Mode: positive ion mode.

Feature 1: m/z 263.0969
70.0648:18.9 <C4H8N+>;80.0491:10.3 <C5H6N+>;86.0960:18.2;110.0710:12.3 <C5H8N3+>;115.0208:39.1 <C5H7OS+>;149.0818:13.7 <C7H9N4+>;199.0976:9.4 <C11H11N4+ (loss of CH4OS)>;200.1279:19.4;232.0778:17.9 <C11H12N4S+•>;263.0962:100.0 <C12H15N4OS+ precursor>
Assignment: C12H14N4OS, seen as [M+H]+; assigned to Thiochrome, CC1=C(CCO)SC2=Nc3nc(C)ncc3CN21. Class: Diazines. Retention 90 s.
Ranked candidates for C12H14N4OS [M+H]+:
  Thiochrome, CC1=C(CCO)SC2=Nc3nc(C)ncc3CN21, p=100%
  none of these, p=0%

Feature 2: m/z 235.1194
70.0650:40.1 <C4H8N+>;82.0525:13.8;83.0603:4.5 <C4H7N2+>;110.0711:100.0 <C5H8N3+>;162.1025:10.2 <C9H12N3+ (loss of C2H3NO2)>;235.1190:22.9 <C11H15N4O2+ precursor>
Assignment: C11H14N4O2, seen as [M+H]+. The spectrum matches Cyclo(his-pro), O=C1NC(Cc2cnc[nH]2)C(=O)N2CCCC12 (MSI level 2). Retention 66 s.

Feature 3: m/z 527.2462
86.0598:14.0 <C4H8NO+>;127.0864:100.0 <C6H11N2O+>;153.1021:12.8 <C8H13N2O+>;155.0813:34.0 <C7H11N2O2+>;171.0764:13.7 <C7H11N2O3+>;229.1185:48.0 <C10H17N2O4+>;242.1138:19.2 <C10H16N3O4+>;299.1357:16.5 <C12H19N4O5+>;368.1934:16.6 <C16H26N5O5+>;396.1886:75.6 <C17H26N5O6+>
Assignment: Ion C22H35N6O9+, likely [M+H]+ of C22H34N6O9; structure open. Class: Polypeptides. Retention 72 s.
Ranked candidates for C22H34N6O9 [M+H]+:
  NCC(=O)N1CCCC1C(=O)NC(CO)C(=O)NCC(=O)N1CCCC1C(=O)N1CC(O)CC1C(=O)O (in silico), p=11%
  none of these, p=89%

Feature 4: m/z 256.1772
60.0557:10.4;70.0651:12.3 <C4H8N+>;72.0808:14.5 <C4H10N+>;98.0601:38.1 <C5H8NO+>;99.0917:8.1 <C5H11N2+>;127.0867:9.6 <C6H11N2O+>;152.1072:11.1 <C9H14NO+>;169.1338:55.1 <C9H17N2O+ (loss of C2H5N3O)>;197.1288:100.0 <C10H17N2O2+ (loss of CH5N3)>;256.1773:24.0 <C11H22N5O2+ precursor>
Assignment: Ion C11H22N5O2+, likely [M+H]+ of C11H21N5O2; structure open. Class: Carboxylic acids and derivatives. Retention 94 s.
Ranked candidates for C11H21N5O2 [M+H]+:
  CC(C)C1NC(=O)C(CCCNC(=N)N)NC1=O (in silico), p=20%
  none of these, p=80%

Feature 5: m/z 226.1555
70.0651:100.0 <C4H8N+>;84.0807:52.9 <C5H10N+>;112.0757:7.9 <C6H10NO+>;125.0709:98.4 <C6H9N2O+>;127.0866:6.5 <C6H11N2O+ (loss of C5H9NO)>;154.0737:10.7 <C7H10N2O2+•>;181.1338:9.6 <C10H17N2O+ (loss of CH3NO)>;209.1287:62.2 <C11H17N2O2+ (loss of NH3)>;226.1554:12.7 <C11H20N3O2+ precursor>
Assignment: Composition C11H20N3O2+; not identified further. Possibly formed in the source. Retention 54 s.

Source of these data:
Organism or sample type: Burkholderia
MS platform: Orbitrap ID-X
Method: Orbitrap ID-X LC-MS/MS
Medium: 2S4G
Extract: butanol
Study: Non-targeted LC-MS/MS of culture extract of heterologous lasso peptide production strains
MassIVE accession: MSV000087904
